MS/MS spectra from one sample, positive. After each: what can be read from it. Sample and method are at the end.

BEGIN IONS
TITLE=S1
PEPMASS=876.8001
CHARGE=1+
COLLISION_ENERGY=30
81.0703 55 C6H9+
95.0859 39 C7H11+
98.0495 24
121.1010 27 C9H13+
123.1170 27 C9H15+
163.0162 24
274.3204 26
302.7845 83
421.2080 27
520.7839 32
577.5170 100
589.9427 29
603.5382 42
702.1639 31
775.9641 28
END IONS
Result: Lipid: TG 52:2 (C55H102O6, [M+NH4]+). tR 24.1 min.

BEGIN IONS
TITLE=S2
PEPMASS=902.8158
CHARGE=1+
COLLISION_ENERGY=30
81.0703 14 C6H9+
83.0860 17 C6H11+
95.0857 24 C7H11+
97.1010 14 C7H13+
103.1253 11
121.1009 10 C9H13+
158.8044 9
209.0724 10
210.7741 32
210.7868 100
234.2769 11
265.2523 18 C18H33O+
291.0480 10
302.7967 33
339.2898 14 C21H39O3+
505.5195 11
514.0786 11
603.5353 58 C39H71O4+
612.7204 11
END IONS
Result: triacylglycerol; TG 54:3; C57H104O6; [M+NH4]+. Only the total of carbons and double bonds is known. tR 24.1 min.

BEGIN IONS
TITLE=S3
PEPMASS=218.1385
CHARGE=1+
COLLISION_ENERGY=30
59.9742 15
62.0903 25
62.9823 34
101.8936 15
123.0806 21 C8H11O+ (C2H9NO3 lost)
151.0752 100 C9H11O2+ (CH9NO2 lost)
155.1062 17 C9H15O2+ (CH5NO2 lost)
159.0650 24 C7H11O4+ (C3H9N lost)
183.1012 46 C10H15O3+ (H2O + NH3 lost)
201.1121 27 C10H17O4+ (NH3 lost)
END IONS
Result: Ion formula C10H20NO4+; adduct and structure open. tR 24.1 min.

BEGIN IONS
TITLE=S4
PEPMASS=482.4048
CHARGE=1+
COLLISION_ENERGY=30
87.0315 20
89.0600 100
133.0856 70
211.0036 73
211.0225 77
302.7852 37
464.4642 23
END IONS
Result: No annotation. tR 24.1 min.

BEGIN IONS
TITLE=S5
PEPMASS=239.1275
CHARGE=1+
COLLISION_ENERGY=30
55.0308 7
59.0497 54 C3H7O+
71.0914 8
89.0601 26 C4H9O2+
105.0337 76 C7H5O+
108.9041 7
125.1523 7
133.0858 10 C6H13O3+
136.9292 8
147.1951 7
163.0749 100 C10H11O2+ (C3H8O2 lost)
179.1065 9 C11H15O2+ (C2H4O2 lost)
206.7910 8
216.1956 8
END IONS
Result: Ion formula C13H19O4+; adduct and structure open. This ion alone may not settle the call. tR 24.2 min.

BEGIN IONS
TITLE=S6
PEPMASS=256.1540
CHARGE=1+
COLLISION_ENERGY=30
57.0706 13 C4H9+
59.0497 16 C3H7O+
87.8755 13
90.0066 13
105.0337 22 C7H5O+
133.0858 16 C6H13O3+
144.1381 40
163.0752 100 C10H11O2+ (C3H11NO2 lost)
231.8110 16
END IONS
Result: Ion formula C13H22NO4+; adduct and structure open. tR 24.2 min.

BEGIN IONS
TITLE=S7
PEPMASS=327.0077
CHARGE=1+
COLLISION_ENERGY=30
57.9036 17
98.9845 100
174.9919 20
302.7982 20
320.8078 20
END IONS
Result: Ion formula C9H19Cl3O4P+; adduct and structure open. Likely class: Organic phosphoric acids and derivatives. tR 24.2 min.
Ranked candidates for C9H18Cl3O4P [M+H]+: 0.28 Tris(1-chloro-2-propyl)phosphate, CC(CCl)OP(=O)(OC(C)CCl)OC(C)CCl | 0.10 Tris(2-chloropropyl) phosphate, CC(Cl)COP(=O)(OCC(C)Cl)OCC(C)Cl | 0.62 other

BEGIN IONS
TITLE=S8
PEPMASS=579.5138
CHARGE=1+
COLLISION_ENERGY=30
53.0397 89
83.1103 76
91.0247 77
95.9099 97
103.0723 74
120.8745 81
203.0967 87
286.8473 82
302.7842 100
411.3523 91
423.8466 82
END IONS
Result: Unassigned. tR 24.2 min.

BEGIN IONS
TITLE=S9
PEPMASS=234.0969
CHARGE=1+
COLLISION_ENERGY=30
56.0170 7
73.0289 69 C3H5O2+
96.9915 9 C4HO3+
141.9872 8
155.0700 8 C8H11O3+ (CH5NO3 lost)
173.0805 31 C8H13O4+ (CH3NO2 lost)
188.0914 100 C8H14NO4+ (CH2O2 lost)
199.0959 8
214.2463 10
217.1065 45
217.2062 7
234.0965 22 C9H16NO6+ precursor
END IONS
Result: Ion formula C9H16NO6+; adduct and structure open. tR 24.3 min.
Ranked candidates for C9H15NO6 [M+H]+: 0.11 2-[bis(2-formyloxyethyl)amino]ethyl formate, O=COCCN(CCOC=O)CCOC=O | 0.04 2-[(1-carboxy-2-methylpropyl)amino]butanedioic acid, CC(C)C(NC(CC(=O)O)C(=O)O)C(=O)O | 0.03 2-[[(1S)-1-carboxyethyl]amino]hexanedioic acid, CC(NC(CCCC(=O)O)C(=O)O)C(=O)O | 0.82 other

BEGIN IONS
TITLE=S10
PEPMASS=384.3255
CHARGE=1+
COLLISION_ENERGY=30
105.0701 100 C8H9+
117.0698 47 C9H9+
131.0853 37 C10H11+
143.0853 12 C11H11+
145.1009 22 C11H13+
171.1164 16 C13H15+
173.1318 17
187.1475 13
198.1644 14
218.8636 13
239.8706 14
264.9611 14
302.7993 14
350.2903 12
355.2980 17
384.3259 79 C26H42NO+ precursor
END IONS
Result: Ion formula C26H42NO+; adduct and structure open. tR 24.3 min.

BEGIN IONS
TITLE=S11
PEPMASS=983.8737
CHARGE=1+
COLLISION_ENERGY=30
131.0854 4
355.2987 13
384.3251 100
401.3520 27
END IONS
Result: No confident match or formula. tR 24.3 min.

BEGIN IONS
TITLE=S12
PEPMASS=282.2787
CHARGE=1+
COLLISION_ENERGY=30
83.0859 26 C6H11+
87.0442 16
95.0854 20 C7H11+
97.1012 18 C7H13+
111.1169 29 C8H15+
140.8735 17
149.1318 17
176.9039 17
282.2786 100 C18H36NO+ precursor
END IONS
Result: Ion formula C18H36NO+; adduct and structure open. tR 24.3 min.

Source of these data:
Acquired on: Thermo Q Exactive HF-X Orbitrap
Sample: method: data-dependent MS2, positive mode; run type: pooled QC; material: Hep3B Cells; chromatography: Reversed phase; Thermo Accucore C30 (150 x 2.1mm,2.6um)
Project: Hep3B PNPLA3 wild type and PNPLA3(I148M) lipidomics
